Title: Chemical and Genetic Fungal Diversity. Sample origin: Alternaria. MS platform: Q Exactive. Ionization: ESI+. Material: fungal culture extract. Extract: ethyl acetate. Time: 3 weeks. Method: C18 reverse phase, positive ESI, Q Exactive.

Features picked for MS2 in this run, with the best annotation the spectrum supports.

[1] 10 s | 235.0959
161.096[21.0] (C11H13O+ (loss of C2H2O3))
175.075[34.4] (C11H11O2+ (loss of C2H4O2))
179.106[31.6] (C11H15O2+ (loss of C2O2))
189.091[39.9] (C12H13O2+ (loss of CH2O2))
191.070[46.2] (C11H11O3+ (loss of C2H4O))
193.049[45.8] (C10H9O4+ (loss of C3H6))
207.065[79.5] (C11H11O4+ (loss of C2H4))
217.051[28.9]
217.085[100.0] (C13H13O3+ (loss of H2O))
235.096[92.8] (C13H15O4+ (precursor))
Result: The ion is C13H15O4+.

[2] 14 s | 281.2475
57.070[43.7] (C4H9+)
69.070[100.0] (C5H9+)
81.070[61.1] (C6H9+)
83.085[94.7] (C6H11+)
95.085[77.5] (C7H11+)
97.101[89.1] (C7H13+)
109.101[52.3] (C8H13+)
111.117[45.2] (C8H15+)
245.226[67.8] (C18H29+ (loss of 2 H2O))
263.237[43.8] (C18H31O+ (loss of H2O))
Result: The ion is C18H33O2+. Class: Fatty Acyls.

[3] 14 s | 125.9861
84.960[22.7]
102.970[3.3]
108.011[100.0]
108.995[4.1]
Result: Unknown.

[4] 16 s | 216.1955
76.076[22.4] (C3H10NO+)
85.065[2.2] (C5H9O+)
99.092[3.0]
116.107[38.4] (C6H14NO+)
117.110[1.3]
118.086[10.8] (C5H12NO2+ (loss of C7H14))
123.116[1.8] (C9H15+ (loss of C3H11NO2))
139.072[2.3]
160.133[1.3]
216.195[100.0] (C12H26NO2+ (precursor))
Result: C12H26NO2+; most likely C12H25NO2 as [M+H]+. No structure assigned.
Candidates for C12H25NO2 [M+H]+, with the chance of each: 1-(2-hydroxypropyl)-2,2,6,6-tetramethylpiperidin-4-ol, CC(O)CN1C(C)(C)CC(O)CC1(C)C: 0.13 | 1-(3-hydroxypropyl)-2,2,6,6-tetramethylpiperidin-4-ol, CC1(C)CC(O)CC(C)(C)N1CCCO (in silico): 0.05 | 1-(2-methoxyethyl)-2,2,6,6-tetramethylpiperidin-4-ol, COCCN1C(C)(C)CC(O)CC1(C)C: 0.03 | none of these: 0.79

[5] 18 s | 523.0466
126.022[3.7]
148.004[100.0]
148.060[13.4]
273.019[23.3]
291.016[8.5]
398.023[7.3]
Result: No annotation.

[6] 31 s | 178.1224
58.065[14.7] (C3H8N+)
68.049[4.2] (C4H6N+)
84.044[4.3] (C4H6NO+ (loss of C7H10))
91.054[6.4] (C7H7+ (loss of C4H9NO))
105.070[3.6] (C8H9+ (loss of C3H7NO))
119.049[35.6] (C8H7O+ (loss of C3H9N))
133.065[8.3] (C9H9O+ (loss of C2H7N))
136.076[3.3] (C8H10NO+ (loss of C3H6))
161.059[21.8]
178.122[100.0] (C11H16NO+ (precursor))
Result: The ion is C11H16NO+.
Candidates for C11H16NO [M]+, with the chance of each: (2-formylphenyl)methyl-trimethylazanium, C[N+](C)(C)Cc1ccccc1C=O: 0.25 | trimethyl(phenacyl)azanium, C[N+](C)(C)CC(=O)c1ccccc1: 0.04 | (3-formylphenyl)methyl-trimethylazanium, C[N+](C)(C)Cc1cccc(C=O)c1: 0.03 | none of these: 0.68

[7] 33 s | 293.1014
201.091[6.7] (C13H13O2+ (loss of C2H4O4))
213.091[5.6] (C14H13O2+ (loss of CH4O4))
229.086[22.4] (C14H13O3+ (loss of CH2O2 + H2O))
231.102[4.1] (C14H15O3+ (loss of CH2O3))
239.070[6.6] (C15H11O3+ (loss of 3 H2O))
257.080[100.0] (C15H13O4+ (loss of 2 H2O))
258.083[8.9]
275.091[31.5] (C15H15O5+ (loss of H2O))
288.052[4.2]
293.104[4.4] (C15H17O6+ (precursor))
Result: C15H16O6, seen as [M+H]+. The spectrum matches Altenuene, COc1cc(O)c2c(c1)C1=CC(O)C(O)CC1(C)OC2=O (MSI level 2).

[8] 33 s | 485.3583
84.081[8.1] (C5H10N+)
102.091[43.1] (C5H12NO+)
184.169[100.0] (C11H22NO+)
185.173[7.3]
302.196[7.3] (C15H28NO5+)
385.269[7.0] (C20H37N2O5+)
485.358[80.8] (C26H49N2O6+ (precursor))
Result: C26H49N2O6+; most likely C26H48N2O6 as [M+H]+. No structure assigned.
Candidates for C26H48N2O6 [M+H]+, with the chance of each: CC1(C)CC(OC(=O)CCC(=O)OC2CC(C)(C)N(CCO)C(C)(C)C2)CC(C)(C)N1CCO: 0.49 | CCON1C(C)(C)CC(OC(=O)CCC(=O)OC2CC(C)(C)N(OCC)C(C)(C)C2)CC1(C)C: 0.05 | none of these: 0.46

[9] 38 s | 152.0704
88.023[3.1]
107.049[9.8] (C7H7O+ (loss of CH3NO))
107.085[3.0]
110.060[74.5] (C6H8NO+ (loss of C2H2O))
111.044[5.8] (C6H7O2+ (loss of C2H3N))
111.063[2.9]
111.968[2.8]
134.060[3.0]
136.039[30.7] (C7H6NO2+ (loss of CH4))
152.070[100.0] (C8H10NO2+ (precursor))
Result: The ion is C8H10NO2+.

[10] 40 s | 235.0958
161.096[15.7] (C11H13O+ (loss of C2H2O3))
175.075[26.2] (C11H11O2+ (loss of C2H4O2))
185.060[17.8] (C12H9O2+ (loss of CH6O2))
189.090[34.0] (C12H13O2+ (loss of CH2O2))
191.070[31.0] (C11H11O3+ (loss of C2H4O))
207.065[25.9] (C11H11O4+ (loss of C2H4))
208.014[27.7]
211.940[16.9]
217.085[100.0] (C13H13O3+ (loss of H2O))
235.096[85.4] (C13H15O4+ (precursor))
Result: C13H15O4+; most likely C13H14O4 as [M+H]+. No structure assigned.

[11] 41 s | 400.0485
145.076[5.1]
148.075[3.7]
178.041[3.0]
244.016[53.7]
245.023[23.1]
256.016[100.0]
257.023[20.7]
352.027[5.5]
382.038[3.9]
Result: Not annotated.

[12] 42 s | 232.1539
60.081[11.1] (C3H10N+)
85.028[100.0] (C4H5O2+)
86.096[6.6]
173.081[26.0] (C8H13O4+ (loss of C3H9N))
232.154[62.0] (C11H22NO4+ (precursor))
Result: CAR 4:0, C11H21NO4, [M+H]+ (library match). The spectrum gives chain length, not branching or attachment site.
